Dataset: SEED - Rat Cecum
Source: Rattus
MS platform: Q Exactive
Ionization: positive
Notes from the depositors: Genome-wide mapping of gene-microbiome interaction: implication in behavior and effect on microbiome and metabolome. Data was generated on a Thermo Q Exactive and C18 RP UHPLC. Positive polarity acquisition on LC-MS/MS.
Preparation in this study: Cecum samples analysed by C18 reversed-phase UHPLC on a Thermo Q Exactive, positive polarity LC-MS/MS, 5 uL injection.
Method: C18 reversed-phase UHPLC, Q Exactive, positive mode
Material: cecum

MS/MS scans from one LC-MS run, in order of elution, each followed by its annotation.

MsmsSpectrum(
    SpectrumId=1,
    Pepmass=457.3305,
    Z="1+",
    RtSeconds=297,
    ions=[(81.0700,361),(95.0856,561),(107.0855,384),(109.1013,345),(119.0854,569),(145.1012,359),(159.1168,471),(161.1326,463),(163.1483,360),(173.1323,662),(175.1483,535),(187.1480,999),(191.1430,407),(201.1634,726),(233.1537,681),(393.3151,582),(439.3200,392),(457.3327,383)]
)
Level 3: related to the [M+H-H2O]+ ion of Asiatic Acid, CC1CCC2(C(=O)O)CCC3(C)C(=CCC4C5(C)CC(O)C(O)C(C)(CO)C5CCC43C)C2C1C, with -CH2 (-14.0157 Da). That gives C29H45O4+. Treat the relationship as a lead only.
Peak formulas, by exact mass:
81.0700 C6H9+
95.0856 C7H11+
107.0855 C8H11+
109.1013 C8H13+
119.0854 C9H11+
145.1012 C11H13+
159.1168 C12H15+
161.1326 C12H17+
163.1483 C12H19+
173.1323 C13H17+
175.1483 C13H19+
187.1480 C14H19+
191.1430 C13H19O+
201.1634 C15H21+
233.1537 C15H21O2+
393.3151 C28H41O+ loss of CH2O2 + H2O
439.3200 C29H43O3+ loss of H2O
457.3327 C29H45O4+ precursor

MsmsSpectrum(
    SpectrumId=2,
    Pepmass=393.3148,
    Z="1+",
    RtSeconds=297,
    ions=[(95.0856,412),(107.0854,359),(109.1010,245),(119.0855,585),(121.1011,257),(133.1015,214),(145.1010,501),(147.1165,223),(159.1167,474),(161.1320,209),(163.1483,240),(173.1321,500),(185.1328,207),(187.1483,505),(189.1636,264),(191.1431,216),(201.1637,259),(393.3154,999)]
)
The ion is C28H41O+. Possibly an in-source product of 1.
Peak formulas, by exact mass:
95.0856 C7H11+
107.0854 C8H11+
109.1010 C8H13+
119.0855 C9H11+
121.1011 C9H13+
133.1015 C10H13+
145.1010 C11H13+
147.1165 C11H15+
159.1167 C12H15+
161.1320 C12H17+
163.1483 C12H19+
173.1321 C13H17+
185.1328 C14H17+
187.1483 C14H19+
189.1636 C14H21+
191.1431 C13H19O+
201.1637 C15H21+ loss of C13H20O
393.3154 C28H41O+ precursor

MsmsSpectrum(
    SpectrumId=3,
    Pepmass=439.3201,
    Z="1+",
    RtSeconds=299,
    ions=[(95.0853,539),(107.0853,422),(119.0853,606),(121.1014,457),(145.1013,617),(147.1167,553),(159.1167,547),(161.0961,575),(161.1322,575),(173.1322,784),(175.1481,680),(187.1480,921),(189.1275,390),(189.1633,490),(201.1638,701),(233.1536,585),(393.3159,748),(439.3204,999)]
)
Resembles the [M+H-H2O]+ spectrum of 3-Hydroxy-11-ursen-28,13-olide (CC1CCC23CCC4(C)C5(C)CCC6C(C)(C)C(O)CCC6(C)C5C=CC4(OC2=O)C3C1C, m/z 437.3414); the precursor differs by +O -CH2. That gives C29H43O3+. The link is tentative. Co-elutes with 1, which gives this ion as a fragment: possibly formed in the source.
Peak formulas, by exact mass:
95.0853 C7H11+
107.0853 C8H11+
119.0853 C9H11+
121.1014 C9H13+
145.1013 C11H13+
147.1167 C11H15+
159.1167 C12H15+
161.0961 C11H13O+
161.1322 C12H17+
173.1322 C13H17+
175.1481 C13H19+
187.1480 C14H19+
189.1275 C13H17O+
189.1633 C14H21+
201.1638 C15H21+
393.3159 C28H41O+ loss of CH2O2
439.3204 C29H43O3+ precursor

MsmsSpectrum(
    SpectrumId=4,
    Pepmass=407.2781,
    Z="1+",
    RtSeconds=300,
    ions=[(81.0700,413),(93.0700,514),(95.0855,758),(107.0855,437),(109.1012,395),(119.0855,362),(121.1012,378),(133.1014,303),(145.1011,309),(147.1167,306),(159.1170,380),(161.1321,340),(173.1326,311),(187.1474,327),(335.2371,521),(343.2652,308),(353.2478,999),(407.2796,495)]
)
C24H39O5+; most likely C24H38O5 as [M+H]+. No structure assigned. Likely class: Steroids and steroid derivatives.
Peak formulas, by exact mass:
81.0700 C6H9+
93.0700 C7H9+
95.0855 C7H11+
107.0855 C8H11+
109.1012 C8H13+
119.0855 C9H11+
121.1012 C9H13+
133.1014 C10H13+
145.1011 C11H13+
147.1167 C11H15+
159.1170 C12H15+
161.1321 C12H17+
173.1326 C13H17+
187.1474 C14H19+
335.2371 C24H31O+ loss of H8O4
353.2478 C24H33O2+ loss of 3 H2O
407.2796 C24H39O5+ precursor
Ranked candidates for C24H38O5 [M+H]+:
CC(CCC(=O)O)C1CCC2C3C(=O)C(O)C4CC(O)CCC4(C)C3CCC12C, p=0.14
3alpha,12beta-Dihydroxy-11-oxo-5beta-cholan-24-oic Acid, CC(CCC(=O)O)C1CCC2C3CCC4CC(O)CCC4(C)C3C(=O)C(O)C12C, p=0.06
7-Ketodeoxycholic acid, CC(CCC(=O)O)C1CCC2C3C(=O)CC4CC(O)CCC4(C)C3CC(O)C12C, p=0.04
CC(CCC(=O)O)C1CCC2C3CCC4CC(O)CCC4(C)C3CC(=O)OC12C, p=0.04
none of these, p=0.72

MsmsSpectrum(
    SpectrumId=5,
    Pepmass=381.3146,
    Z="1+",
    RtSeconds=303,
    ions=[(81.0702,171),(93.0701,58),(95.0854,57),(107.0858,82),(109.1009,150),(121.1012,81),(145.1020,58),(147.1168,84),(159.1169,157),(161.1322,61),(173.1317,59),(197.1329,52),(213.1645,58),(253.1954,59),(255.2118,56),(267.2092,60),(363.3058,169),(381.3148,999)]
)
Tentative composition C27H41O+.
Peak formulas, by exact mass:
81.0702 C6H9+
93.0701 C7H9+
95.0854 C7H11+
107.0858 C8H11+
109.1009 C8H13+
121.1012 C9H13+
145.1020 C11H13+
147.1168 C11H15+
159.1169 C12H15+
161.1322 C12H17+
173.1317 C13H17+
197.1329 C15H17+ loss of C12H24O
213.1645 C16H21+ loss of C11H20O
253.1954 C19H25+ loss of C8H16O
255.2118 C19H27+ loss of C8H14O
363.3058 C27H39+ loss of H2O
381.3148 C27H41O+ precursor

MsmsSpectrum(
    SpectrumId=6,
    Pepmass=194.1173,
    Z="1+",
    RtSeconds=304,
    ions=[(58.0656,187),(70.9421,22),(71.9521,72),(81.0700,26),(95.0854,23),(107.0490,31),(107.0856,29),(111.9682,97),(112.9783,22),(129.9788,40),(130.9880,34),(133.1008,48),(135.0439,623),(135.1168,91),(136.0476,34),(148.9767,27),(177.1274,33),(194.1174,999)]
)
The ion is C11H16NO2+.
Peak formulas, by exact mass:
58.0656 C3H8N+ loss of C8H8O2
81.0700 C6H9+ loss of C5H7NO2
107.0490 C7H7O+ loss of C4H9NO
107.0856 C8H11+ loss of C3H5NO2
133.1008 C10H13+ loss of CH3NO2
135.0439 C8H7O2+ loss of C3H9N
135.1168 C10H15+ loss of CHNO2
194.1174 C11H16NO2+ precursor
Ranked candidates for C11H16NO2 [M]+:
(4-carboxyphenyl)methyl-trimethylazanium, C[N+](C)(C)Cc1ccc(C(=O)O)cc1, p=0.30
none of these, p=0.70

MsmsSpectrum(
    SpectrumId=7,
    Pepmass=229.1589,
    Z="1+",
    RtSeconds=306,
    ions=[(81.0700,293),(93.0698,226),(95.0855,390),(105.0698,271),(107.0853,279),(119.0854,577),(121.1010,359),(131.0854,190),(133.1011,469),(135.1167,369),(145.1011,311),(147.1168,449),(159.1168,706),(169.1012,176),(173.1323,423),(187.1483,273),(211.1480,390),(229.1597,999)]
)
The ion is C16H21O+.
Peak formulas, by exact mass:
81.0700 C6H9+ loss of C10H12O
93.0698 C7H9+ loss of C9H12O
95.0855 C7H11+ loss of C9H10O
105.0698 C8H9+ loss of C8H12O
107.0853 C8H11+ loss of C8H10O
119.0854 C9H11+ loss of C7H10O
121.1010 C9H13+ loss of C7H8O
131.0854 C10H11+ loss of C6H10O
133.1011 C10H13+ loss of C6H8O
135.1167 C10H15+ loss of C6H6O
145.1011 C11H13+ loss of C5H8O
147.1168 C11H15+ loss of C5H6O
159.1168 C12H15+ loss of C4H6O
169.1012 C13H13+ loss of C3H8O
173.1323 C13H17+ loss of C3H4O
187.1483 C14H19+ loss of C2H2O
211.1480 C16H19+ loss of H2O
229.1597 C16H21O+ precursor

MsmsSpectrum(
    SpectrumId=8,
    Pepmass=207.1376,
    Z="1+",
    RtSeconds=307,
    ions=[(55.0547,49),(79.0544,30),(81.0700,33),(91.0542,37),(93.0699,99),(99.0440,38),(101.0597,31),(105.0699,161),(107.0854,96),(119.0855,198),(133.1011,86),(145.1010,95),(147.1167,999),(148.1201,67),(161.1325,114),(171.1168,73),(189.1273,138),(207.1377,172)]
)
The ion is C13H19O2+.
Peak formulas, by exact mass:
55.0547 C4H7+ loss of C9H12O2
93.0699 C7H9+ loss of C6H10O2
105.0699 C8H9+ loss of C5H10O2
107.0854 C8H11+ loss of C5H8O2
119.0855 C9H11+ loss of C4H8O2
133.1011 C10H13+ loss of C3H6O2
145.1010 C11H13+ loss of C2H6O2
147.1167 C11H15+ loss of C2H4O2
161.1325 C12H17+ loss of CH2O2
171.1168 C13H15+ loss of 2 H2O
189.1273 C13H17O+ loss of H2O
207.1377 C13H19O2+ precursor

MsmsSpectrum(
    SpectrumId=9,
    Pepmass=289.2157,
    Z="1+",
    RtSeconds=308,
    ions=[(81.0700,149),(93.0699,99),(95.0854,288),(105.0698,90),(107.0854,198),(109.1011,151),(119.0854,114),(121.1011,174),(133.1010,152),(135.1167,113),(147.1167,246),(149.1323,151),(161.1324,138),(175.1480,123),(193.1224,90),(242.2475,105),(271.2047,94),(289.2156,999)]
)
The ion is C19H29O2+.
Peak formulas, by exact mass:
81.0700 C6H9+
93.0699 C7H9+ loss of C12H20O2
95.0854 C7H11+ loss of C12H18O2
105.0698 C8H9+ loss of C11H20O2
107.0854 C8H11+ loss of C11H18O2
109.1011 C8H13+ loss of C11H16O2
119.0854 C9H11+ loss of C10H18O2
121.1011 C9H13+ loss of C10H16O2
133.1010 C10H13+ loss of C9H16O2
135.1167 C10H15+ loss of C9H14O2
147.1167 C11H15+ loss of C8H14O2
149.1323 C11H17+ loss of C8H12O2
161.1324 C12H17+ loss of C7H12O2
175.1480 C13H19+ loss of C6H10O2
193.1224 C12H17O2+ loss of C7H12
271.2047 C19H27O+ loss of H2O
289.2156 C19H29O2+ precursor

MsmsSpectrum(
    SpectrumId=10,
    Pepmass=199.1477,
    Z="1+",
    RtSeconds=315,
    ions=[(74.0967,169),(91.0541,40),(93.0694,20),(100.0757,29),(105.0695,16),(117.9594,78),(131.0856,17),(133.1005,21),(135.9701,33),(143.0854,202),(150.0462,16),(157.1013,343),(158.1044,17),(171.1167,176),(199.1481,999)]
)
The ion is C15H19+.
Peak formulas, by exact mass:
91.0541 C7H7+ loss of C8H12
93.0694 C7H9+ loss of C8H10
105.0695 C8H9+ loss of C7H10
131.0856 C10H11+ loss of C5H8
133.1005 C10H13+ loss of C5H6
143.0854 C11H11+ loss of C4H8
157.1013 C12H13+ loss of C3H6
171.1167 C13H15+ loss of C2H4
199.1481 C15H19+ precursor

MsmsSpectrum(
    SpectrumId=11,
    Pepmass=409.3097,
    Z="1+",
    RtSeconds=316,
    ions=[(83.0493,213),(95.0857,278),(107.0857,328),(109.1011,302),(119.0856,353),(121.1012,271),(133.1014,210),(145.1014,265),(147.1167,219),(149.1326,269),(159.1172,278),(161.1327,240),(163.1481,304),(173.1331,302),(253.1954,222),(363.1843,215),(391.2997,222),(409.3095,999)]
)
The ion is C28H41O2+.
Peak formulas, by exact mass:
83.0493 C5H7O+
95.0857 C7H11+
107.0857 C8H11+
109.1011 C8H13+
119.0856 C9H11+
121.1012 C9H13+
133.1014 C10H13+
145.1014 C11H13+
147.1167 C11H15+
149.1326 C11H17+
159.1172 C12H15+
161.1327 C12H17+
163.1481 C12H19+
173.1331 C13H17+
253.1954 C19H25+ loss of C9H16O2
391.2997 C28H39O+ loss of H2O
409.3095 C28H41O2+ precursor

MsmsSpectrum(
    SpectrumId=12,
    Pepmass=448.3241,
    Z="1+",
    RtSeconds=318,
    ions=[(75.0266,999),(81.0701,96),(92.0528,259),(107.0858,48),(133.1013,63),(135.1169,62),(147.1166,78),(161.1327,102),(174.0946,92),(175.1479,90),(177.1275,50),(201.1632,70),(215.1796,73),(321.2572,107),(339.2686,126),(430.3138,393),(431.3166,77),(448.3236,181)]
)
Level 3: related to the [M+H-H2O]+ ion of Met-HDCA, CSCCC(NC(=O)CCC(C)C1CCC2C3CC(O)C4CC(O)CCC4(C)C3CCC12C)C(=O)O, with -C2H2O2 (-58.0055 Da). Ion formula C27H46NO2S+. The link is tentative.
Peak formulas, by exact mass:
75.0266 C3H7S+
81.0701 C6H9+
92.0528 C3H10NS+
107.0858 C8H11+
133.1013 C10H13+
135.1169 C10H15+
147.1166 C11H15+
161.1327 C12H17+
174.0946 C8H16NOS+
175.1479 C13H19+
177.1275 C12H17O+
201.1632 C15H21+
215.1796 C16H23+
321.2572 C24H33+ loss of C3H13NO2S
339.2686 C24H35O+ loss of C3H11NOS
430.3138 C27H44NOS+ loss of H2O
448.3236 C27H46NO2S+ precursor

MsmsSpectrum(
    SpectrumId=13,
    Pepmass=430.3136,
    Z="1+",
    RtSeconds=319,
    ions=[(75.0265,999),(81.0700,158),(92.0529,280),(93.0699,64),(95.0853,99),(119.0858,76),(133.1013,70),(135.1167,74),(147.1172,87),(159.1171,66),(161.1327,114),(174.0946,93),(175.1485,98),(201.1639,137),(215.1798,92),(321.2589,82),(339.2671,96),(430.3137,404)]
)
Tentative composition C27H44NOS+.
Peak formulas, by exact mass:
75.0265 C3H7S+
81.0700 C6H9+
92.0529 C3H10NS+
93.0699 C7H9+
95.0853 C7H11+
119.0858 C9H11+
133.1013 C10H13+
135.1167 C10H15+
147.1172 C11H15+
159.1171 C12H15+
161.1327 C12H17+
174.0946 C8H16NOS+
175.1485 C13H19+
201.1639 C15H21+
215.1798 C16H23+
321.2589 C24H33+ loss of C3H11NOS
339.2671 C24H35O+ loss of C3H9NS
430.3137 C27H44NOS+ precursor

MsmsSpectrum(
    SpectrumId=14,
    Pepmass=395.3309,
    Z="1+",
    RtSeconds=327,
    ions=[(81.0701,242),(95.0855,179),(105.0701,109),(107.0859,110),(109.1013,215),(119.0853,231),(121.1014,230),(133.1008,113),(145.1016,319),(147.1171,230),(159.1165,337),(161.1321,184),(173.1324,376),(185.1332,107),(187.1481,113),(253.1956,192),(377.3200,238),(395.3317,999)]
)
The ion is C28H43O+.
Peak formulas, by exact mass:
81.0701 C6H9+
95.0855 C7H11+
105.0701 C8H9+
107.0859 C8H11+
109.1013 C8H13+
119.0853 C9H11+
121.1014 C9H13+
133.1008 C10H13+
145.1016 C11H13+
147.1171 C11H15+
159.1165 C12H15+
161.1321 C12H17+
173.1324 C13H17+
185.1332 C14H17+
187.1481 C14H19+
253.1956 C19H25+ loss of C9H18O
377.3200 C28H41+ loss of H2O
395.3317 C28H43O+ precursor

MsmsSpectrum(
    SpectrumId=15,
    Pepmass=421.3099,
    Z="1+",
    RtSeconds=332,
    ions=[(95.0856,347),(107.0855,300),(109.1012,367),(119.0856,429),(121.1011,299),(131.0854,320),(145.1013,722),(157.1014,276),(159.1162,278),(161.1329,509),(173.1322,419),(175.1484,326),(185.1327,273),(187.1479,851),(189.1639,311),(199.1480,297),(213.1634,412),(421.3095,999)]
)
The ion is C29H41O2+.
Peak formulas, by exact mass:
95.0856 C7H11+
107.0855 C8H11+
109.1012 C8H13+
119.0856 C9H11+
121.1011 C9H13+
131.0854 C10H11+
145.1013 C11H13+
157.1014 C12H13+
159.1162 C12H15+
161.1329 C12H17+
173.1322 C13H17+
175.1484 C13H19+
185.1327 C14H17+
187.1479 C14H19+
189.1639 C14H21+
199.1480 C15H19+
213.1634 C16H21+
421.3095 C29H41O2+ precursor

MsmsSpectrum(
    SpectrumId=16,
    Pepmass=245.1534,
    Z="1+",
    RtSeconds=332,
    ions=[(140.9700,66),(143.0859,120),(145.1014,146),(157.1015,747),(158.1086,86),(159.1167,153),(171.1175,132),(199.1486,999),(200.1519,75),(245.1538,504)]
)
The ion is C16H21O2+.
Peak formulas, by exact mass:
143.0859 C11H11+ loss of C5H10O2
145.1014 C11H13+ loss of C5H8O2
157.1015 C12H13+ loss of C4H8O2
159.1167 C12H15+ loss of C4H6O2
171.1175 C13H15+ loss of C3H6O2
199.1486 C15H19+ loss of CH2O2
245.1538 C16H21O2+ precursor

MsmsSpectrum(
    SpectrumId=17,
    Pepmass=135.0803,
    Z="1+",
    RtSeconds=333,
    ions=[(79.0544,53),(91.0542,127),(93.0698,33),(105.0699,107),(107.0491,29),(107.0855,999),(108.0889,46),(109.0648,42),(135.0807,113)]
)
C9H11O+; most likely C9H10O as [M+H]+. No structure assigned.
Peak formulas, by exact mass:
79.0544 C6H7+ loss of C3H4O
91.0542 C7H7+ loss of C2H4O
105.0699 C8H9+ loss of CH2O
107.0855 C8H11+ loss of CO
109.0648 C7H9O+ loss of C2H2
135.0807 C9H11O+ precursor
Ranked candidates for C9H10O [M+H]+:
3,4-Dimethylbenzaldehyde, Cc1ccc(C=O)cc1C, p=0.15
2,4-Dimethylbenzaldehyde, Cc1ccc(C=O)c(C)c1, p=0.07
3,5-Dimethylbenzaldehyde, Cc1cc(C)cc(C=O)c1, p=0.04
none of these, p=0.74

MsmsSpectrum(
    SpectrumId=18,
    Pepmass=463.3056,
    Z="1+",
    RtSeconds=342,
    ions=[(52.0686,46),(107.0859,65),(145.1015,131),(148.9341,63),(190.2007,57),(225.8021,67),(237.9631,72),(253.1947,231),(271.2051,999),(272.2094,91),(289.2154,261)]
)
C27H43O6+; most likely C27H42O6 as [M+H]+. No structure assigned.
Peak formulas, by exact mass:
107.0859 C8H11+
145.1015 C11H13+
253.1947 C19H25+
271.2051 C19H27O+ loss of C8H16O5
289.2154 C19H29O2+ loss of C8H14O4

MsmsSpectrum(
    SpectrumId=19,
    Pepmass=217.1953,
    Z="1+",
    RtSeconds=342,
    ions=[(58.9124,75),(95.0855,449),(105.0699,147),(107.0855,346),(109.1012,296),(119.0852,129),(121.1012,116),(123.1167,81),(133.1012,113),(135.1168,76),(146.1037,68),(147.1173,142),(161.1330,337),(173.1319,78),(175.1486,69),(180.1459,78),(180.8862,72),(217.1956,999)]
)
The ion is C16H25+.
Peak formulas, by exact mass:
95.0855 C7H11+ loss of C9H14
105.0699 C8H9+ loss of C8H16
107.0855 C8H11+ loss of C8H14
109.1012 C8H13+ loss of C8H12
119.0852 C9H11+ loss of C7H14
121.1012 C9H13+ loss of C7H12
123.1167 C9H15+ loss of C7H10
133.1012 C10H13+ loss of C6H12
135.1168 C10H15+ loss of C6H10
147.1173 C11H15+ loss of C5H10
161.1330 C12H17+ loss of C4H8
173.1319 C13H17+ loss of C3H8
175.1486 C13H19+ loss of C3H6
217.1956 C16H25+ precursor

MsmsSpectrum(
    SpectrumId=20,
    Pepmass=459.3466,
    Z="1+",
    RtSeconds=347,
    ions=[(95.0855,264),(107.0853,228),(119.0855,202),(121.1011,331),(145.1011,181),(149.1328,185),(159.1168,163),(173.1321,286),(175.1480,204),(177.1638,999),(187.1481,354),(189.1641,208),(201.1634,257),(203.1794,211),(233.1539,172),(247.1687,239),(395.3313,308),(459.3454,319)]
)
C29H47O4+; most likely C29H46O4 as [M+H]+. No structure assigned.
Peak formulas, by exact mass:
95.0855 C7H11+
107.0853 C8H11+
119.0855 C9H11+
121.1011 C9H13+
145.1011 C11H13+
149.1328 C11H17+
159.1168 C12H15+
173.1321 C13H17+
175.1480 C13H19+
177.1638 C13H21+
187.1481 C14H19+
189.1641 C14H21+
201.1634 C15H21+
203.1794 C15H23+
233.1539 C15H21O2+
247.1687 C16H23O2+
395.3313 C28H43O+ loss of CH2O2 + H2O
459.3454 C29H47O4+ precursor

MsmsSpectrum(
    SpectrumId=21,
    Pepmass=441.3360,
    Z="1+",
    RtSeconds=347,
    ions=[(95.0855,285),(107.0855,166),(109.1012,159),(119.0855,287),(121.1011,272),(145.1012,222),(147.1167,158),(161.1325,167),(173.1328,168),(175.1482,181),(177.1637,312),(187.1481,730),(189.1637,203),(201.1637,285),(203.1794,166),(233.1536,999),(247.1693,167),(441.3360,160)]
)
The ion is C29H45O3+. Likely class: Prenol lipids.
Peak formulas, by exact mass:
95.0855 C7H11+
107.0855 C8H11+
109.1012 C8H13+
119.0855 C9H11+
121.1011 C9H13+
145.1012 C11H13+
147.1167 C11H15+
161.1325 C12H17+
173.1328 C13H17+
175.1482 C13H19+
177.1637 C13H21+
187.1481 C14H19+
189.1637 C14H21+
201.1637 C15H21+
203.1794 C15H23+
233.1536 C15H21O2+
247.1693 C16H23O2+ loss of C13H22O
441.3360 C29H45O3+ precursor

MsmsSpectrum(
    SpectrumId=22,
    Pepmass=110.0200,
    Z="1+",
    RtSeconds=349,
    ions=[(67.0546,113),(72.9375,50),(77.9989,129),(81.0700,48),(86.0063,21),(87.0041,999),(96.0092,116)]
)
Not annotated.

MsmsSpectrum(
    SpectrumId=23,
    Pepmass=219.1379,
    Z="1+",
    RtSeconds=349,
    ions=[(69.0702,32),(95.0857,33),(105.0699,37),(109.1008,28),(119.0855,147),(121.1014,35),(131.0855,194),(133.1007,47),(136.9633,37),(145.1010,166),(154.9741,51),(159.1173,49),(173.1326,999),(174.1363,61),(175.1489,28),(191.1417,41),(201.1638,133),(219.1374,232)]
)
The ion is C14H19O2+.
Peak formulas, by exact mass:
119.0855 C9H11+ loss of C5H8O2
131.0855 C10H11+ loss of C4H8O2
133.1007 C10H13+ loss of C4H6O2
145.1010 C11H13+ loss of C3H6O2
159.1173 C12H15+ loss of C2H4O2
173.1326 C13H17+ loss of CH2O2
219.1374 C14H19O2+ precursor

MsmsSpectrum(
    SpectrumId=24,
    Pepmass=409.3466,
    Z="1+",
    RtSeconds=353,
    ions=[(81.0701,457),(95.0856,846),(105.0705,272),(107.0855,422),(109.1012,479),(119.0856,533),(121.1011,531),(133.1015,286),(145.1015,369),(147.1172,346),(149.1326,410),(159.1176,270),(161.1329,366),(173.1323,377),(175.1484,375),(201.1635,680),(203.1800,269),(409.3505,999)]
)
Unknown.

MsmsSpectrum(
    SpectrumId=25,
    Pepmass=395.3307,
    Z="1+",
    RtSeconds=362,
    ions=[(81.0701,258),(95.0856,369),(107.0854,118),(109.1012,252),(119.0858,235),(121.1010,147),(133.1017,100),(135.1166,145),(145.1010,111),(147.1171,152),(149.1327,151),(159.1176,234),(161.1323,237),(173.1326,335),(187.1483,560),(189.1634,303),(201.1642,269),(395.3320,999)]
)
The ion is C28H43O+.
Peak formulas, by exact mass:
81.0701 C6H9+
95.0856 C7H11+
107.0854 C8H11+
109.1012 C8H13+
119.0858 C9H11+
121.1010 C9H13+
133.1017 C10H13+
135.1166 C10H15+
145.1010 C11H13+
147.1171 C11H15+
149.1327 C11H17+
159.1176 C12H15+
161.1323 C12H17+
173.1326 C13H17+
187.1483 C14H19+
189.1634 C14H21+
201.1642 C15H21+ loss of C13H22O
395.3320 C28H43O+ precursor

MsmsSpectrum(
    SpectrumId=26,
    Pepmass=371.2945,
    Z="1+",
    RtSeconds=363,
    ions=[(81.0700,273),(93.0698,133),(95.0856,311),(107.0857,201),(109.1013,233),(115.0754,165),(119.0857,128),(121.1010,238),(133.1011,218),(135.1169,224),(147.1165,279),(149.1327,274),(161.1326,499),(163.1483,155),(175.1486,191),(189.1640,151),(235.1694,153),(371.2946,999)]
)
C25H39O2+; most likely C25H42O4 as [M+H-2H2O]+. No structure assigned.
Peak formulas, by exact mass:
81.0700 C6H9+
93.0698 C7H9+
95.0856 C7H11+
107.0857 C8H11+
109.1013 C8H13+
115.0754 C6H11O2+
119.0857 C9H11+
121.1010 C9H13+
133.1011 C10H13+
135.1169 C10H15+
147.1165 C11H15+
149.1327 C11H17+
161.1326 C12H17+
163.1483 C12H19+
175.1486 C13H19+ loss of C12H20O2
189.1640 C14H21+ loss of C11H18O2
235.1694 C15H23O2+ loss of C10H16
371.2946 C25H39O2+ precursor
Ranked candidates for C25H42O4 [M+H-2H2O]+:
COC(=O)CCC(C)C1CCC2C3CC(O)C4CC(O)CCC4(C)C3CCC12C, p=0.12
Homochenodeoxycholic acid, CC(CCCC(=O)O)C1CCC2C3C(O)CC4CC(O)CCC4(C)C3CCC12C, p=0.04
COC(=O)CCC(C)C1CCC2C3CCC4CC(O)CCC4(C)C3C(O)CC12C, p=0.04
none of these, p=0.80

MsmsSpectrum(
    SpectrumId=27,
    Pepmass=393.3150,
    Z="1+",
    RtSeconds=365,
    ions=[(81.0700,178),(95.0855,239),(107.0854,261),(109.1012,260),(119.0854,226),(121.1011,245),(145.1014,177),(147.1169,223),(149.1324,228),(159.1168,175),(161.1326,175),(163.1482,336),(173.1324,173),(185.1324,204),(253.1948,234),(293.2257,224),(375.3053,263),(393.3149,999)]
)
The ion is C28H41O+.
Peak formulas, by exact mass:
81.0700 C6H9+
95.0855 C7H11+
107.0854 C8H11+
109.1012 C8H13+
119.0854 C9H11+
121.1011 C9H13+
145.1014 C11H13+
147.1169 C11H15+
149.1324 C11H17+
159.1168 C12H15+
161.1326 C12H17+
163.1482 C12H19+
173.1324 C13H17+
185.1324 C14H17+
253.1948 C19H25+ loss of C9H16O
293.2257 C22H29+ loss of C6H12O
375.3053 C28H39+ loss of H2O
393.3149 C28H41O+ precursor

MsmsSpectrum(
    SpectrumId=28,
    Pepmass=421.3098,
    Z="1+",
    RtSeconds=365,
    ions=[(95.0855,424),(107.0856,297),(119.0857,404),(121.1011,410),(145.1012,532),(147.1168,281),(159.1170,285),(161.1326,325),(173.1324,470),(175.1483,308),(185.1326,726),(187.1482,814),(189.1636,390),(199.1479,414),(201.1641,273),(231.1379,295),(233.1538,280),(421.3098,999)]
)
The ion is C29H41O2+.
Peak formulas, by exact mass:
95.0855 C7H11+
107.0856 C8H11+
119.0857 C9H11+
121.1011 C9H13+
145.1012 C11H13+
147.1168 C11H15+
159.1170 C12H15+
161.1326 C12H17+
173.1324 C13H17+
175.1483 C13H19+
185.1326 C14H17+
187.1482 C14H19+
189.1636 C14H21+
199.1479 C15H19+
201.1641 C15H21+
231.1379 C15H19O2+ loss of C14H22
233.1538 C15H21O2+ loss of C14H20
421.3098 C29H41O2+ precursor

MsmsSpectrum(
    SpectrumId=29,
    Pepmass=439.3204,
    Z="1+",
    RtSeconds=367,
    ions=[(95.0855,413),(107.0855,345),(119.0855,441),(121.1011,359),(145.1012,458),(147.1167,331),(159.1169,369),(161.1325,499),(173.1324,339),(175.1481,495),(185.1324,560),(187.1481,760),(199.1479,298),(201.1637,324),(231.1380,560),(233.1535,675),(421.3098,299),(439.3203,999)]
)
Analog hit: 3-Hydroxy-11-ursen-28,13-olide | CC1CCC23CCC4(C)C5(C)CCC6C(C)(C)C(O)CCC6(C)C5C=CC4(OC2=O)C3C1C | [M+H-H2O]+ | delta +1.9793 | +O -CH2. That gives C29H43O3+. The scaffold is a hypothesis.
Peak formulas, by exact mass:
95.0855 C7H11+
107.0855 C8H11+
119.0855 C9H11+
121.1011 C9H13+
145.1012 C11H13+
147.1167 C11H15+
159.1169 C12H15+
161.1325 C12H17+
173.1324 C13H17+
175.1481 C13H19+
185.1324 C14H17+
187.1481 C14H19+
199.1479 C15H19+
201.1637 C15H21+
231.1380 C15H19O2+
439.3203 C29H43O3+ precursor
